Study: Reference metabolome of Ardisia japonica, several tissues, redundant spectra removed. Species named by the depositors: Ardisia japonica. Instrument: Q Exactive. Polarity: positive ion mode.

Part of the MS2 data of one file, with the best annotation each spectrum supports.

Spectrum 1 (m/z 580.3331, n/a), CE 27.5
81.0706,31% C6H9+
85.0291,84% C4H5O2+
95.0861,38% C7H11+
97.0289,27% C5H5O2+
105.0704,27% C8H9+
107.0859,28% C8H11+
109.1015,32% C8H13+
119.0859,29% C9H11+
127.0391,27% C6H7O3+
145.0496,45% C6H9O4+
147.1169,37% C11H15+
163.0600,20% C6H11O5+
203.1795,100% C15H23+
221.1900,31% C15H25O+
ID: Ion C27H50NO12+, likely [M+NH4]+ of C27H46O12; structure open.

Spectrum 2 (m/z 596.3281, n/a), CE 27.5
81.0705,21% C6H9+
85.0291,34% C4H5O2+
93.0704,24% C7H9+
95.0860,19% C7H11+
105.0703,38% C8H9+
107.0859,25% C8H11+
119.0858,28% C9H11+
131.0856,26% C10H11+
145.1011,48% C11H13+
159.1169,31% C12H15+
161.1325,17% C12H17+
201.1638,100% C15H21+
219.1744,76% C15H23O+
237.1848,27% C15H25O2+
ID: Ion C27H50NO13+, likely [M+NH4]+ of C27H46O13; structure open.

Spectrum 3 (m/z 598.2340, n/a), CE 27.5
85.0290,10% C4H5O2+
139.0389,11% C7H7O3+
149.0597,4% C9H9O2+
157.0499,6% C7H9O4+
163.0390,15% C9H7O3+
169.0497,21% C8H9O4+
177.0546,13% C10H9O3+
179.0701,7% C10H11O3+
193.0859,9% C11H13O3+
195.0652,85% C10H11O4+
221.0805,4%
239.0913,86% C12H15O5+
257.1019,100% C12H17O6+
258.1058,3%
ID: Ion C24H40NO16+, likely [M+NH4]+ of C24H36O16; structure open.

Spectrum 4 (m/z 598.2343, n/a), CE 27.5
85.0291,12% C4H5O2+
133.0649,12% C9H9O+
145.0648,34% C10H9O+
147.0441,21% C9H7O2+
161.0598,23% C10H9O2+
163.0754,11% C10H11O2+
177.0547,43% C10H9O3+
177.0908,21% C11H13O2+
179.0702,20% C10H11O3+
193.0860,20% C11H13O3+
221.0808,38% C12H13O4+
225.0759,14% C11H13O5+
239.0914,100% C12H15O5+
257.1018,12% C12H17O6+
ID: Ion C24H40NO16+, likely [M+NH4]+ of C24H36O16; structure open.

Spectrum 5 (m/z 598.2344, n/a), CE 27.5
85.0291,16% C4H5O2+
129.0700,9% C10H9+
147.0805,11% C10H11O+
157.0648,6% C11H9O+
159.0806,49% C11H11O+
161.0598,27% C10H9O2+
175.0755,16% C11H11O2+
177.0547,59% C10H9O3+
177.0908,21% C11H13O2+
179.0703,22% C10H11O3+
193.0860,27% C11H13O3+
221.0808,53% C12H13O4+
239.0914,100% C12H15O5+
257.1021,32% C12H17O6+
ID: Ion C24H40NO16+, likely [M+NH4]+ of C24H36O16; structure open.

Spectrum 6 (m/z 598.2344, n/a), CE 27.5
85.0290,14% C4H5O2+
133.0647,9% C9H9O+
159.0805,27% C11H11O+
161.0597,33% C10H9O2+
163.0389,12% C9H7O3+
175.0751,10% C11H11O2+
177.0546,39% C10H9O3+
177.0908,13% C11H13O2+
179.0703,48% C10H11O3+
193.0859,18% C11H13O3+
207.0650,33% C11H11O4+
221.0807,33% C12H13O4+
239.0913,100% C12H15O5+
257.1018,31% C12H17O6+
ID: Ion C24H40NO16+, likely [M+NH4]+ of C24H36O16; structure open.

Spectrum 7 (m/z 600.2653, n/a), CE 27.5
129.0701,4% C10H9+
131.0857,5% C10H11+
159.0805,10% C11H11O+
187.0754,7% C12H11O2+
204.0782,4%
249.1122,100% C14H17O4+
267.1229,5% C14H19O5+
ID: Ion C28H42NO13+, likely [M+NH4]+ of C28H38O13; structure open.
Possible structures for C28H38O13 [M+NH4]+ (probability): Lyoniresinol 9'-glucoside, COc1cc(C2c3c(cc(OC)c(O)c3OC)CC(CO)C2COC2OC(CO)C(O)C(O)C2O)cc(OC)c1O: 0.26; Lyoniresinol 9-glucoside, COc1cc(C2c3c(cc(OC)c(O)c3OC)CC(COC3OC(CO)C(O)C(O)C3O)C2CO)cc(OC)c1O: 0.07; none of these: 0.67

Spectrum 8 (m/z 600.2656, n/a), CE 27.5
129.0700,4% C10H9+
131.0856,5% C10H11+
159.0806,10% C11H11O+
187.0755,8% C12H11O2+
189.0910,3%
204.0780,5%
233.1170,5% C14H17O3+
249.1122,100% C14H17O4+
267.1227,5% C14H19O5+
ID: Ion C28H42NO13+, likely [M+NH4]+ of C28H38O13; structure open.
Possible structures for C28H38O13 [M+NH4]+ (probability): Lyoniresinol 9'-glucoside, COc1cc(C2c3c(cc(OC)c(O)c3OC)CC(CO)C2COC2OC(CO)C(O)C(O)C2O)cc(OC)c1O: 0.26; Lyoniresinol 9-glucoside, COc1cc(C2c3c(cc(OC)c(O)c3OC)CC(COC3OC(CO)C(O)C(O)C3O)C2CO)cc(OC)c1O: 0.07; none of these: 0.67

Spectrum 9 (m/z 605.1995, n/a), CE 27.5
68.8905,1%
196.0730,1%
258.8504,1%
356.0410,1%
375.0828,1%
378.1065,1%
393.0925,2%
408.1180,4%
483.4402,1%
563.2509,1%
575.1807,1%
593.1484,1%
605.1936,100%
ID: Not annotated.

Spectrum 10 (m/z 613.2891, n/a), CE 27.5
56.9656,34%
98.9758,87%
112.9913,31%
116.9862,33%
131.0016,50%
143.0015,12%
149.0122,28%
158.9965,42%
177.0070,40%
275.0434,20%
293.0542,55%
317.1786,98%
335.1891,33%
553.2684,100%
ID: Unassigned.

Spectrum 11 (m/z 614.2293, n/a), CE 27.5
131.0492,28% C9H7O+
159.0441,70% C10H7O2+
163.0390,20% C9H7O3+
177.0547,49% C10H9O3+
179.0339,22% C9H7O4+
191.0704,20% C11H11O3+
193.0496,37% C10H9O4+
195.0654,21% C10H11O4+
211.0602,39% C10H11O5+
223.0602,38% C11H11O5+
237.0755,20% C12H13O5+
241.0707,20% C11H13O6+
255.0863,92% C12H15O6+
273.0968,100% C12H17O7+
ID: The ion is C24H40NO17+.

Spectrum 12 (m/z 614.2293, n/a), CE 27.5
85.0291,6% C4H5O2+
139.0391,9% C7H7O3+
163.0389,10% C9H7O3+
177.0549,27% C10H9O3+
181.0497,5% C9H9O4+
191.0707,5% C11H11O3+
193.0498,14% C10H9O4+
195.0653,9% C10H11O4+
213.0767,4% C10H13O5+
219.0653,20% C12H11O4+
223.0603,18% C11H11O5+
237.0758,100% C12H13O5+
255.0866,7% C12H15O6+
273.0966,6% C12H17O7+
ID: The ion is C24H40NO17+.

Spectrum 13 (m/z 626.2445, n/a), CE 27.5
69.0343,17% C4H5O+
81.0343,16% C5H5O+
85.0291,44% C4H5O2+
87.0083,18% C3H3O3+
97.0290,18% C5H5O2+
127.0391,22% C6H7O3+
137.0598,63% C8H9O2+
151.0754,42% C9H11O2+
163.0755,16% C10H11O2+
177.0911,17% C11H13O2+
287.1279,19% C17H19O4+
313.1436,17% C19H21O4+
331.1539,100% C19H23O5+
343.1546,28% C20H23O5+
ID: Ion C29H40NO14+, likely [M+NH4]+ of C29H36O14; structure open.
Possible structures for C29H36O14 [M+NH4]+ (probability): COc1cc(C2Oc3c(OC)cc(CCCO)cc3C2COC2OC(COC(=O)CC(=O)O)C(O)C(O)C2O)ccc1O (in silico): 0.18; none of these: 0.82

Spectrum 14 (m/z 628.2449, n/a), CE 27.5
85.0292,7% C4H5O2+
159.0442,6% C10H7O2+
163.0390,16% C9H7O3+
177.0547,22% C10H9O3+
193.0497,40% C10H9O4+
195.0653,17% C10H11O4+
199.0600,9% C9H11O5+
207.0654,15% C11H11O4+
209.0809,17% C11H13O4+
225.0757,31% C11H13O5+
237.0755,7% C12H13O5+
255.0866,7% C12H15O6+
269.1020,100% C13H17O6+
287.1125,30% C13H19O7+
ID: The ion is C25H42NO17+.

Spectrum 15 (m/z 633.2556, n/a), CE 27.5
122.0603,9% C7H8NO+
140.0707,7% C7H10NO2+
146.0602,9% C9H8NO+
148.0756,7% C9H10NO+
198.0916,21% C13H12NO+
215.1179,19% C13H15N2O+
226.0869,6% C14H12NO2+
243.1128,97% C14H15N2O2+
255.1130,12% C15H15N2O2+
257.1283,6% C15H17N2O2+
285.1233,89% C16H17N2O3+
301.1184,9% C16H17N2O4+
303.1338,100% C16H19N2O4+
448.1869,7% C25H26N3O5+
ID: Ion C33H37N4O9+, likely [M+H]+ of C33H36N4O9; structure open.

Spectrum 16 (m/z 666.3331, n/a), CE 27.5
81.0705,41% C6H9+
85.0290,34% C4H5O2+
93.0704,34% C7H9+
95.0861,52% C7H11+
105.0186,21% C3H5O4+
105.0703,51% C8H9+
107.0860,48% C8H11+
109.1016,38% C8H13+
119.0858,31% C9H11+
121.1015,19% C9H13+
127.0392,23% C6H7O3+
133.1013,21% C10H13+
147.1168,43% C11H15+
203.1794,100% C15H23+
ID: Ion C30H52NO15+, likely [M+NH4]+ of C30H48O15; structure open.

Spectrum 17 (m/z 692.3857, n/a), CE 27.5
55.0551,30% C4H7+
67.0551,100% C5H7+
79.0549,34% C6H7+
81.0706,82% C6H9+
83.0862,24% C6H11+
91.0549,29% C7H7+
93.0705,37% C7H9+
107.0860,31% C8H11+
109.1015,54% C8H13+
229.1435,56% C12H21O4+
269.1749,61% C15H25O4+
423.2740,42% C24H39O6+
495.2950,66% C27H43O8+
513.3062,33% C27H45O9+
ID: Ion C33H58NO14+, likely [M+NH4]+ of C33H54O14; structure open.

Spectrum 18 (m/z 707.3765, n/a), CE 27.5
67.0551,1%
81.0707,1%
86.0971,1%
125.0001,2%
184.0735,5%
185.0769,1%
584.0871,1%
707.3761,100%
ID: No confident match or formula.

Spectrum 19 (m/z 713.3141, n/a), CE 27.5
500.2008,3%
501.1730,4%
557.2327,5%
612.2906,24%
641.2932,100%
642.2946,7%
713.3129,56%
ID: Not annotated.

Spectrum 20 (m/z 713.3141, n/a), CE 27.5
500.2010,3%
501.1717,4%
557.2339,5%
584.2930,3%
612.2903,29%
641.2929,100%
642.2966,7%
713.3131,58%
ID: Unassigned.

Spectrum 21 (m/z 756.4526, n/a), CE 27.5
55.0551,19% C4H7+
67.0550,43% C5H7+
69.0706,28% C5H9+
79.0549,28% C6H7+
81.0705,49% C6H9+
91.0547,19% C7H7+
93.0704,37% C7H9+
95.0860,15% C7H11+
107.0858,23% C8H11+
149.1324,15% C11H17+
269.1745,67% C15H25O4+
291.1952,73% C18H27O3+
365.2320,30% C21H33O5+
559.3626,100% C33H51O7+
ID: Ion C39H66NO13+, likely [M+NH4]+ of C39H62O13; structure open.

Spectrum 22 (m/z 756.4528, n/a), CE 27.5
67.0551,56% C5H7+
69.0707,28% C5H9+
79.0549,38% C6H7+
81.0706,65% C6H9+
91.0548,33% C7H7+
93.0705,45% C7H9+
105.0703,27% C8H9+
107.0859,34% C8H11+
133.1013,32% C10H13+
253.1434,35% C14H21O4+
269.1747,50% C15H25O4+
291.1954,51% C18H27O3+
365.2325,32% C21H33O5+
559.3629,100% C33H51O7+
ID: Ion C39H66NO13+, likely [M+NH4]+ of C39H62O13; structure open.

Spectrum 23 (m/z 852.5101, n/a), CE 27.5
67.0551,45% C5H7+
79.0549,29% C6H7+
81.0706,46% C6H9+
91.0548,43% C7H7+
93.0705,32% C7H9+
105.0703,38% C8H9+
109.1016,37% C8H13+
133.1013,57% C10H13+
151.1117,33% C10H15O+
253.1434,100% C14H21O4+
273.1849,38% C18H25O2+
291.1953,34% C18H27O3+
365.2324,33% C21H33O5+
655.4208,29% C39H59O8+
ID: Ion C45H74NO14+, likely [M+NH4]+ of C45H70O14; structure open.

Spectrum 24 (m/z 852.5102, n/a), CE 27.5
67.0550,44% C5H7+
79.0549,33% C6H7+
81.0705,48% C6H9+
91.0547,42% C7H7+
93.0704,31% C7H9+
105.0703,32% C8H9+
107.0859,26% C8H11+
109.1015,38% C8H13+
133.1012,46% C10H13+
253.1433,97% C14H21O4+
273.1848,33% C18H25O2+
291.1953,100% C18H27O3+
365.2321,58% C21H33O5+
655.4195,41% C39H59O8+
ID: Ion C45H74NO14+, likely [M+NH4]+ of C45H70O14; structure open.

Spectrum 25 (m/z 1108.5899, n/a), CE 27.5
83.0497,25% C5H7O+
85.0290,100% C4H5O2+
97.0288,43% C5H5O2+
111.0443,21% C6H7O2+
115.0392,18% C5H7O3+
129.0546,41% C6H9O3+
147.0651,24% C6H11O4+
191.1792,15% C14H23+
225.0755,14% C11H13O5+
243.0861,16% C11H15O6+
279.1072,53% C11H19O8+
295.1021,15% C11H19O9+
309.1176,27% C12H21O9+
453.3360,37% C30H45O3+
ID: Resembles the [M+NH4]+ spectrum of ardisicrenoside A (CC1OC(OC2C(OC3COC(OC4CCC5(C)C(CCC6(C)C5CCC57OCC8(CCC(C)(CO)CC85)C(O)CC67C)C4(C)C)C(OC4OC(CO)C(O)C(O)C4O)C3O)OC(CO)C(O)C2O)C(O)C(O)C1O, m/z 1094.6106); the precursor differs by +O -H2. So [M+NH4]+ of C53H86O23. Most simply CH2 oxidized to a carbonyl, position undetermined. Treat the relationship as a lead only.

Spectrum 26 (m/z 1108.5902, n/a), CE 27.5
83.0498,23% C5H7O+
85.0290,100% C4H5O2+
97.0289,44% C5H5O2+
111.0444,22% C6H7O2+
115.0393,19% C5H7O3+
127.0391,13% C6H7O3+
129.0547,39% C6H9O3+
147.0651,21% C6H11O4+
191.1793,30% C14H23+
225.0756,14% C11H13O5+
243.0863,14% C11H15O6+
279.1073,41% C11H19O8+
309.1177,21% C12H21O9+
471.3468,64% C30H47O4+
ID: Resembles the [M+NH4]+ spectrum of ardisicrenoside A (CC1OC(OC2C(OC3COC(OC4CCC5(C)C(CCC6(C)C5CCC57OCC8(CCC(C)(CO)CC85)C(O)CC67C)C4(C)C)C(OC4OC(CO)C(O)C(O)C4O)C3O)OC(CO)C(O)C2O)C(O)C(O)C1O, m/z 1094.6106); the precursor differs by +O -H2. That gives C53H86O23 ([M+NH4]+). Most simply CH2 oxidized to a carbonyl, position undetermined. The scaffold is a hypothesis.

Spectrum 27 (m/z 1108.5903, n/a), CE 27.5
83.0498,23% C5H7O+
85.0290,100% C4H5O2+
95.0860,14% C7H11+
97.0289,44% C5H5O2+
111.0444,21% C6H7O2+
115.0393,19% C5H7O3+
129.0547,38% C6H9O3+
145.1012,14% C11H13+
147.0651,22% C6H11O4+
191.1794,42% C14H23+
279.1073,39% C11H19O8+
309.1178,22% C12H21O9+
453.3362,22% C30H45O3+
471.3470,82% C30H47O4+
ID: Level 3: related to the [M+NH4]+ ion of ardisicrenoside A, CC1OC(OC2C(OC3COC(OC4CCC5(C)C(CCC6(C)C5CCC57OCC8(CCC(C)(CO)CC85)C(O)CC67C)C4(C)C)C(OC4OC(CO)C(O)C(O)C4O)C3O)OC(CO)C(O)C2O)C(O)C(O)C1O, with +O -H2 (+13.9793 Da). Ion C53H90NO23+, neutral C53H86O23. The link is tentative.
